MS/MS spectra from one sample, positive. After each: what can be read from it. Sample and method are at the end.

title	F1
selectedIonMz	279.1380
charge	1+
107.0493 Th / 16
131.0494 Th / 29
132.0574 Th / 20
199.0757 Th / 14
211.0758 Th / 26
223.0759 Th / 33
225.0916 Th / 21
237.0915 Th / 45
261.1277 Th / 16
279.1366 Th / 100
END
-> No annotation. Retention 207 s.

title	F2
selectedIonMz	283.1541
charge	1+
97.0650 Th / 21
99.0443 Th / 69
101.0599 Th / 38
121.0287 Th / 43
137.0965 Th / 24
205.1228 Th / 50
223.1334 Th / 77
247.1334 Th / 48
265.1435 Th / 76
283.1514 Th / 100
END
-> Unassigned. Retention 208 s.

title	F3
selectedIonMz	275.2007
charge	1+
107.0857 Th / 26 C8H11+
119.0858 Th / 39 C9H11+
133.1013 Th / 25
135.0806 Th / 31
145.1016 Th / 32 C11H13+
147.1172 Th / 45 C11H15+
171.1172 Th / 54 C13H15+
189.1278 Th / 63 C13H17O+ (loss of C5H10O)
257.1906 Th / 35 C18H25O+ (loss of H2O)
275.2010 Th / 100 precursor
END
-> Ion formula C18H27O2+; adduct and structure open. (p = 1.00). Retention 209 s.

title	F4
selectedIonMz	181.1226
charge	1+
67.0547 Th / 31 C5H7+
79.0545 Th / 27 C6H7+
83.0494 Th / 55 C5H7O+ (loss of C6H10O)
93.0700 Th / 49 C7H9+ (loss of C4H8O2)
95.0493 Th / 25 C6H7O+ (loss of C5H10O)
111.0806 Th / 75 C7H11O+ (loss of C4H6O)
121.1013 Th / 49
135.1169 Th / 31 C10H15+ (loss of CH2O2)
163.1120 Th / 54 C11H15O+ (loss of H2O)
181.1225 Th / 100 precursor
END
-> Ion formula C11H17O2+; adduct and structure open. (p = 1.00). Retention 210 s.

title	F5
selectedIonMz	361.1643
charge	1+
121.0649 Th / 20 C8H9O+
151.0756 Th / 19 C9H11O2+
157.0652 Th / 18 C11H9O+
161.0601 Th / 26 C10H9O2+
163.0758 Th / 22 C10H11O2+
167.0707 Th / 65 C9H11O3+
181.0863 Th / 100 C10H13O3+
189.0914 Th / 76 C12H13O2+
285.1119 Th / 26 C17H17O4+ (loss of C3H8O2)
361.1631 Th / 64 precursor
END
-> Ion formula C20H25O6+; adduct and structure open. (p = 1.00). Retention 210 s.

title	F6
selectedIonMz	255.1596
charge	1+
69.0340 Th / 7 C4H5O+
81.0701 Th / 7 C6H9+
95.0857 Th / 11 C7H11+
107.0858 Th / 5 C8H11+
109.0649 Th / 5 C7H9O+
123.0807 Th / 16
141.0913 Th / 33 C8H13O2+
151.0759 Th / 14 C9H11O2+
169.0863 Th / 100 C9H13O3+ (loss of C5H10O)
209.1539 Th / 14 C13H21O2+ (loss of CH2O2)
END
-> Ion formula C14H23O4+; adduct and structure open. (p = 1.00). Retention 215 s.

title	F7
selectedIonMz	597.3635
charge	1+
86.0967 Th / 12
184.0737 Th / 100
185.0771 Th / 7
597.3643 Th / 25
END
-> Not annotated. Retention 216 s.

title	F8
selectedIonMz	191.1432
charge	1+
105.0701 Th / 37 C8H9+ (loss of C5H10O)
107.0857 Th / 27 C8H11+ (loss of C5H8O)
131.0858 Th / 46 C10H11+ (loss of C3H8O)
133.1014 Th / 87
135.0806 Th / 37
145.1015 Th / 44 C11H13+ (loss of C2H6O)
147.1171 Th / 27 C11H15+ (loss of C2H4O)
149.1328 Th / 28 C11H17+ (loss of C2H2O)
173.1328 Th / 58 C13H17+ (loss of H2O)
191.1433 Th / 100 precursor
END
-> Ion formula C13H19O+; adduct and structure open. (p = 1.00). Retention 217 s.

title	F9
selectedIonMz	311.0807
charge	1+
70.0655 Th / 12
92.0496 Th / 15 C6H6N+
108.0445 Th / 35 C6H6NO+
112.0871 Th / 7
156.0116 Th / 61 C6H6NO2S+
156.0770 Th / 87 C6H10N3O2+
218.0235 Th / 11 C6H8N3O4S+ (loss of C6H7N)
236.0340 Th / 5
245.1036 Th / 17 C12H13N4O2+ (loss of H2O2S)
311.0808 Th / 100 precursor
END
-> [M+H]+ of C12H14N4O4S. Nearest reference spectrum Sulfadimethoxine, COc1cc(NS(=O)(=O)c2ccc(N)cc2)nc(OC)n1; the fit is partial, so an isomer is as likely. Ambiguous: Sulfadoxine (COc1ncnc(NS(=O)(=O)c2ccc(N)cc2)c1OC) fits too. Belongs to Benzenoids / Benzene and substituted derivatives. Retention 218 s.

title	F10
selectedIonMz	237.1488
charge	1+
95.0857 Th / 22 C7H11+
99.0806 Th / 38 C6H11O+
123.0806 Th / 27
127.1120 Th / 26 C8H15O+
139.0756 Th / 100 C8H11O2+ (loss of C6H10O)
141.0913 Th / 25 C8H13O2+ (loss of C6H8O)
149.0963 Th / 21 C10H13O+ (loss of C4H8O2)
151.0757 Th / 71 C9H11O2+ (loss of C5H10O)
219.1375 Th / 31 C14H19O2+ (loss of H2O)
237.1488 Th / 80 precursor
END
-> Ion formula C14H21O3+; adduct and structure open. (p = 1.00). Retention 219 s.

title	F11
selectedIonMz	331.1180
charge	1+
109.0651 Th / 13 C7H9O+
137.0600 Th / 41 C8H9O2+
151.0394 Th / 23 C8H7O3+
151.0757 Th / 25 C9H11O2+
161.0599 Th / 19 C10H9O2+
211.0758 Th / 14 C14H11O2+
225.0916 Th / 19 C15H13O2+
253.0860 Th / 32 C16H13O3+ (loss of C2H6O3)
285.1125 Th / 14 C17H17O4+ (loss of CH2O2)
331.1175 Th / 100 precursor
END
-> C18H19O6+; most likely C18H18O6 as [M+H]+. No structure assigned. (p = 0.84). Retention 221 s.
Ranked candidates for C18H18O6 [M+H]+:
Ficusal, COc1cc(C2Oc3c(OC)cc(C=O)cc3C2CO)ccc1O 0.15
3,4-bis(4-hydroxy-3-methoxyphenyl)oxolan-2-one, COc1cc(C2COC(=O)C2c2ccc(O)c(OC)c2)ccc1O 0.05
something else 0.80

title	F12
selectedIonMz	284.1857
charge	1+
70.0656 Th / 7 C4H8N+
83.0494 Th / 7 C5H7O+
109.1014 Th / 8 C8H13+
112.0759 Th / 17 C6H10NO+
154.1229 Th / 8 C9H16NO+
198.1492 Th / 10 C11H20NO2+ (loss of C4H6O2)
208.1337 Th / 10 C12H18NO2+ (loss of C3H8O2)
224.1651 Th / 7 C13H22NO2+ (loss of C2H4O2)
266.1754 Th / 16 C15H24NO3+ (loss of H2O)
284.1859 Th / 100 precursor
END
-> Ion formula C15H26NO4+; adduct and structure open. (p = 1.00). Retention 222 s.

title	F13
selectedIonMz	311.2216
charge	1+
81.0702 Th / 36 C6H9+
95.0858 Th / 42 C7H11+
99.0806 Th / 37 C6H11O+
107.0858 Th / 40 C8H11+
109.1015 Th / 35 C8H13+
123.0809 Th / 37
125.0964 Th / 100
127.1120 Th / 33 C8H15O+
151.1122 Th / 37 C10H15O+
293.2116 Th / 44 C18H29O3+ (loss of H2O)
END
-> Ion formula C18H31O4+; adduct and structure open. (p = 1.00). Retention 224 s.

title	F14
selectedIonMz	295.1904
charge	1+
95.0857 Th / 45 C7H11+
107.0858 Th / 48 C8H11+
111.0807 Th / 44 C7H11O+
125.0964 Th / 100
127.1120 Th / 48 C8H15O+
149.0963 Th / 48 C10H13O+
151.1121 Th / 51 C10H15O+
167.1070 Th / 65 C10H15O2+
195.1020 Th / 62 C11H15O3+
209.1177 Th / 47 C12H17O3+ (loss of C5H10O)
END
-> Ion formula C17H27O4+; adduct and structure open. (p = 0.99). Retention 225 s.

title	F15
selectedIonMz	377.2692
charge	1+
93.0702 Th / 32 C7H9+
95.0857 Th / 33 C7H11+
99.0442 Th / 36 C5H7O2+
107.0858 Th / 37 C8H11+
123.0807 Th / 31
125.0964 Th / 100
127.1120 Th / 61 C8H15O+
149.0965 Th / 35 C10H13O+
155.1071 Th / 35 C9H15O2+
189.1277 Th / 34 C13H17O+
END
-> Best formula C23H36O4 as [M+H]+; not identified further. Retention 225 s.

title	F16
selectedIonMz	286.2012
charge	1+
97.0650 Th / 6 C6H9O+
107.0494 Th / 7 C7H7O+
108.0527 Th / 7
114.0916 Th / 11 C6H12NO+
182.1543 Th / 8 C11H20NO+
200.1648 Th / 12 C11H22NO2+ (loss of C4H6O2)
210.1493 Th / 23 C12H20NO2+ (loss of C3H8O2)
228.1599 Th / 100 C12H22NO3+ (loss of C3H6O)
229.1632 Th / 6
286.2019 Th / 22 precursor
END
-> Ion formula C15H28NO4+; adduct and structure open. (p = 0.99). Retention 227 s.

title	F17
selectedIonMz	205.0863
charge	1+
115.0544 Th / 11 C9H7+ (loss of C3H6O3)
117.0701 Th / 41 C9H9+ (loss of C3H4O3)
145.0651 Th / 100 C10H9O+ (loss of C2H4O2)
146.0684 Th / 5
155.0606 Th / 9
161.0600 Th / 6 C10H9O2+ (loss of C2H4O)
173.0601 Th / 81 C11H9O2+ (loss of CH4O)
174.0634 Th / 4
190.0627 Th / 8
205.0863 Th / 21 precursor
END
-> Ion formula C12H13O3+; adduct and structure open. (p = 1.00). Retention 229 s.

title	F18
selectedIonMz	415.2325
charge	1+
55.0548 Th / 21 C4H7+
69.0339 Th / 20 C4H5O+
83.0858 Th / 25 C6H11+
97.1014 Th / 87 C7H13+
107.0858 Th / 27 C8H11+
125.0964 Th / 100
135.0807 Th / 13
189.1126 Th / 59 C9H17O4+
227.1282 Th / 25 C12H19O4+
415.2356 Th / 25 precursor
END
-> Ion formula C21H35O8+; adduct and structure open. (p = 0.94). Retention 229 s.

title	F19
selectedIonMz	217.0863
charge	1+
69.0703 Th / 6 C5H9+
79.0546 Th / 4 C6H7+
97.1013 Th / 6
143.0706 Th / 10
156.0572 Th / 35 C11H8O+•
157.1017 Th / 5
159.1172 Th / 5
184.0523 Th / 7 C12H8O2+•
202.0627 Th / 20 C12H10O3+•
217.0866 Th / 100 precursor
END
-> Ion formula C13H13O3+; adduct and structure open. (p = 0.96). Retention 229 s.

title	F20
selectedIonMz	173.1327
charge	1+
105.0702 Th / 6 C8H9+ (loss of C5H8)
115.0544 Th / 5 C9H7+ (loss of C4H10)
117.0701 Th / 10 C9H9+ (loss of C4H8)
119.0858 Th / 7 C9H11+ (loss of C4H6)
131.0858 Th / 59 C10H11+ (loss of C3H6)
144.0938 Th / 4
145.0651 Th / 9
145.1015 Th / 29 C11H13+ (loss of C2H4)
158.1094 Th / 17 C12H14+•
173.1329 Th / 100 precursor
END
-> Ion formula C13H17+; adduct and structure open. (p = 1.00). Retention 230 s.

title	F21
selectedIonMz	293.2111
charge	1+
71.0495 Th / 46 C4H7O+
107.0857 Th / 61 C8H11+
123.0806 Th / 54
125.0963 Th / 48
127.1120 Th / 93 C8H15O+
149.0965 Th / 50 C10H13O+
155.1069 Th / 54 C9H15O2+
189.1278 Th / 53 C13H17O+
275.2010 Th / 42 C18H27O2+ (loss of H2O)
293.2118 Th / 100 precursor
END
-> Ion formula C18H29O3+; adduct and structure open. Possibly formed in the source. (p = 1.00). Retention 232 s.

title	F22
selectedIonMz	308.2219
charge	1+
107.0493 Th / 5 C7H7O+
173.0965 Th / 4
272.2010 Th / 11 C18H26NO+ (loss of 2 H2O)
290.2116 Th / 100 C18H28NO2+ (loss of H2O)
291.2171 Th / 7
308.2218 Th / 31 precursor
END
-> C18H30NO3+; most likely C18H29NO3 as [M+H]+. No structure assigned. (p = 0.95). Retention 233 s.

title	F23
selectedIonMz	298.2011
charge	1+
99.0806 Th / 15 C6H11O+
109.0650 Th / 34 C7H9O+
109.1014 Th / 8 C8H13+
126.0916 Th / 10 C7H12NO+
127.0756 Th / 9 C7H11O2+
154.1229 Th / 27 C9H16NO+
172.1335 Th / 30 C9H18NO2+
222.1494 Th / 11 C13H20NO2+ (loss of C3H8O2)
280.1908 Th / 13 C16H26NO3+ (loss of H2O)
298.2015 Th / 100 precursor
END
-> Ion formula C16H28NO4+; adduct and structure open. (p = 1.00). Retention 234 s.

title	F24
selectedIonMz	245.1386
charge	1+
55.0548 Th / 21 C4H7+
57.0341 Th / 13 C3H5O+
67.0547 Th / 12 C5H7+
83.0858 Th / 25 C6H11+
97.1014 Th / 83 C7H13+
107.0857 Th / 23 C8H11+
125.0964 Th / 100
171.1020 Th / 13 C9H15O3+ (loss of C3H6O2)
189.1125 Th / 69 C9H17O4+ (loss of C3H4O)
245.1389 Th / 84 precursor
END
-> Ion formula C12H21O5+; adduct and structure open. Possibly formed in the source. (p = 1.00). Retention 234 s.

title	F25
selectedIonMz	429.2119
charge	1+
83.0858 Th / 16 C6H11+
93.0701 Th / 18 C7H9+
97.1014 Th / 38 C7H13+
111.0807 Th / 17 C7H11O+
125.0600 Th / 18 C7H9O2+
125.0963 Th / 47
139.0757 Th / 100 C8H11O2+
167.0707 Th / 57 C9H11O3+
189.1126 Th / 23 C9H17O4+
429.2119 Th / 19 precursor
END
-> Ion formula C21H33O9+; adduct and structure open. (p = 0.95). Retention 238 s.

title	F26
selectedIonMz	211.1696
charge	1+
71.0496 Th / 41 C4H7O+
95.0857 Th / 19 C7H11+
105.0701 Th / 42 C8H9+
107.0857 Th / 100 C8H11+
125.0963 Th / 19
133.1014 Th / 20
135.1171 Th / 29 C10H15+ (loss of C3H8O2)
153.0913 Th / 20 C9H13O2+ (loss of C4H10)
175.1485 Th / 37 C13H19+ (loss of 2 H2O)
193.1590 Th / 19 C13H21O+ (loss of H2O)
END
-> C13H23O2+; most likely C13H22O2 as [M+H]+. No structure assigned. (p = 0.91). Retention 239 s.
Ranked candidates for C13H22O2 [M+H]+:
CC(=O)CCC=C(C)CCC(=O)C(C)C (in silico) 0.09
C=C1CCC(O)C(C)(C)C1CCC(C)=O 0.07
4-(4-hydroxy-2,6,6-trimethylcyclohexen-1-yl)butan-2-one, CC(=O)CCC1=C(C)CC(O)CC1(C)C 0.04
something else 0.80

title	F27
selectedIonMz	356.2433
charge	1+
81.0701 Th / 29 C6H9+
95.0857 Th / 60 C7H11+
166.1232 Th / 31 C10H16NO+
184.0974 Th / 38 C9H14NO3+
184.1333 Th / 75 C10H18NO2+
202.1443 Th / 28 C10H20NO3+
278.2118 Th / 31 C17H28NO2+ (loss of C2H6O3)
296.2220 Th / 92 C17H30NO3+ (loss of C2H4O2)
338.2330 Th / 100 C19H32NO4+ (loss of H2O)
356.2450 Th / 80 precursor
END
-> Ion formula probably C19H34NO5+. (p = 0.81). Retention 240 s.

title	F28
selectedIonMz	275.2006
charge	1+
105.0700 Th / 13 C8H9+
119.0857 Th / 15 C9H11+
133.1015 Th / 12
145.1014 Th / 14 C11H13+
147.1171 Th / 18 C11H15+
171.1170 Th / 13 C13H15+
177.1275 Th / 12 C12H17O+ (loss of C6H10O)
189.1277 Th / 100 C13H17O+ (loss of C5H10O)
257.1900 Th / 18 C18H25O+ (loss of H2O)
275.2010 Th / 64 precursor
END
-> Ion formula C18H27O2+; adduct and structure open. (p = 1.00). Retention 241 s.

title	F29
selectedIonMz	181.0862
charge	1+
93.0700 Th / 14 C7H9+ (loss of C3H4O3)
95.0493 Th / 8 C6H7O+ (loss of C4H6O2)
99.0442 Th / 40 C5H7O2+ (loss of C5H6O)
107.0493 Th / 10 C7H7O+ (loss of C3H6O2)
107.0857 Th / 18 C8H11+ (loss of C2H2O3)
121.0650 Th / 27 C8H9O+ (loss of C2H4O2)
121.1013 Th / 8
135.0806 Th / 100
163.0756 Th / 44 C10H11O2+ (loss of H2O)
181.0863 Th / 32 precursor
END
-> Ion formula C10H13O3+; adduct and structure open. (p = 1.00). Retention 241 s.

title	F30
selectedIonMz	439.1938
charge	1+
81.0701 Th / 3 C6H9+
95.0856 Th / 2 C7H11+
99.0440 Th / 2 C5H7O2+
107.0855 Th / 3 C8H11+
125.0965 Th / 4
149.0961 Th / 3 C10H13O+
159.0807 Th / 3 C11H11O+
195.0632 Th / 5 C8H12NaO4+
209.0789 Th / 8 C9H14NaO4+
439.1924 Th / 100 precursor
END
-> C20H32NaO9+; most likely C20H32O9 as [M+Na]+. No structure assigned. (p = 0.90). Retention 243 s.

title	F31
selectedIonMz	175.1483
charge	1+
69.0703 Th / 6 C5H9+
81.0702 Th / 11 C6H9+ (loss of C7H10)
91.0543 Th / 4 C7H7+ (loss of C6H12)
95.0857 Th / 9 C7H11+ (loss of C6H8)
105.0700 Th / 16 C8H9+ (loss of C5H10)
107.0857 Th / 5 C8H11+ (loss of C5H8)
119.0857 Th / 44 C9H11+ (loss of C4H8)
133.1014 Th / 53
147.1170 Th / 13 C11H15+ (loss of C2H4)
175.1484 Th / 100 precursor
END
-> Ion formula C13H19+; adduct and structure open. (p = 1.00). Retention 244 s.
Ranked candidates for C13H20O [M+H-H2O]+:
2,5,5-trimethyl-1,3,6,7-tetrahydronaphthalen-2-ol, CC1(O)CC=C2C(=CCCC2(C)C)C1 0.12
CC1=CC2=CC(O)CC(C)(C)C2CC1 (in silico) 0.03
something else 0.85

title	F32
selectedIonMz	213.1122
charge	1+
55.0548 Th / 13 C4H7+
83.0858 Th / 64 C6H11+
93.0701 Th / 13 C7H9+
95.0856 Th / 11 C7H11+
111.0806 Th / 34 C7H11O+
121.0650 Th / 9 C8H9O+ (loss of C3H8O3)
139.0756 Th / 8 C8H11O2+ (loss of C3H6O2)
157.0863 Th / 21 C8H13O3+ (loss of C3H4O)
175.0968 Th / 33 C8H15O4+ (loss of C3H2)
213.1123 Th / 100 precursor
END
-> Ion formula C11H17O4+; adduct and structure open. (p = 0.99). Retention 245 s.

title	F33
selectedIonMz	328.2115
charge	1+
93.0700 Th / 20 C7H9+
95.0856 Th / 27 C7H11+
97.0649 Th / 20 C6H9O+
127.1119 Th / 31 C8H15O+
155.1067 Th / 23 C9H15O2+
163.1120 Th / 87 C11H15O+
249.1852 Th / 53 C16H25O2+ (loss of CH5NO3)
300.2173 Th / 26 C16H30NO4+ (loss of CO)
310.2025 Th / 29 C17H28NO4+ (loss of H2O)
328.2126 Th / 100 precursor
END
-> Ion formula probably C17H30NO5+. (p = 0.77). Retention 245 s.

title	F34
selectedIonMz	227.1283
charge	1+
55.0548 Th / 16 C4H7+
67.0547 Th / 18 C5H7+
79.0545 Th / 11 C6H7+
83.0858 Th / 12 C6H11+
97.1013 Th / 46 C7H13+
107.0857 Th / 18 C8H11+
109.1013 Th / 9 C8H13+
125.0963 Th / 61
189.1124 Th / 32 C9H17O4+ (loss of C3H2)
227.1281 Th / 100 precursor
END
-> Ion formula C12H19O4+; adduct and structure open. (p = 1.00). Retention 247 s.

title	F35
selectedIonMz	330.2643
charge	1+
109.1015 Th / 10 C8H13+
142.1593 Th / 6 C9H20N+
144.1386 Th / 100 C8H18NO+
166.1229 Th / 7 C10H16NO+
184.1336 Th / 22 C10H18NO2+
202.1442 Th / 13 C10H20NO3+
209.1176 Th / 8
295.2261 Th / 10 C18H31O3+ (loss of H2O + NH3)
312.2536 Th / 6 C18H34NO3+ (loss of H2O)
330.2643 Th / 5 precursor
END
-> Ion formula probably C18H36NO4+. (p = 0.88). Retention 248 s.

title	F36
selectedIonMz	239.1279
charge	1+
81.0702 Th / 17 C6H9+
95.0493 Th / 19 C6H7O+
95.0856 Th / 18 C7H11+
105.0337 Th / 100 C7H5O+
107.0855 Th / 16 C8H11+
125.0962 Th / 14
153.0913 Th / 23 C9H13O2+ (loss of C4H6O2)
163.0757 Th / 68 C10H11O2+ (loss of C3H8O2)
221.1529 Th / 14
239.1250 Th / 24
END
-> C13H19O4+; most likely C13H18O4 as [M+H]+. No structure assigned. Class: Benzene and substituted derivatives. (p = 0.92). Retention 255 s.

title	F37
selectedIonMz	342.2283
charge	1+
81.0702 Th / 37 C6H9+
93.0702 Th / 32 C7H9+
95.0858 Th / 39 C7H11+
107.0858 Th / 34 C8H11+
109.0650 Th / 22 C7H9O+
109.1015 Th / 34 C8H13+
111.0807 Th / 23 C7H11O+
125.0962 Th / 24
170.1179 Th / 77 C9H16NO2+
342.2280 Th / 100 precursor
END
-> Ion formula probably C18H32NO5+. (p = 0.78). Retention 256 s.

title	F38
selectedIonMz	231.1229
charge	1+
55.0548 Th / 20 C4H7+
57.0341 Th / 14 C3H5O+
69.0703 Th / 14 C5H9+
83.0858 Th / 100 C6H11+
111.0806 Th / 50 C7H11O+
129.0912 Th / 10 C7H13O2+
139.0756 Th / 8 C8H11O2+ (loss of C3H8O3)
157.0863 Th / 22 C8H13O3+ (loss of C3H6O2)
175.0968 Th / 64 C8H15O4+ (loss of C3H4O)
231.1212 Th / 32 precursor
END
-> Ion formula C11H19O5+; adduct and structure open. (p = 0.99). Retention 258 s.

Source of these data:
Acquired on: Q Exactive
Run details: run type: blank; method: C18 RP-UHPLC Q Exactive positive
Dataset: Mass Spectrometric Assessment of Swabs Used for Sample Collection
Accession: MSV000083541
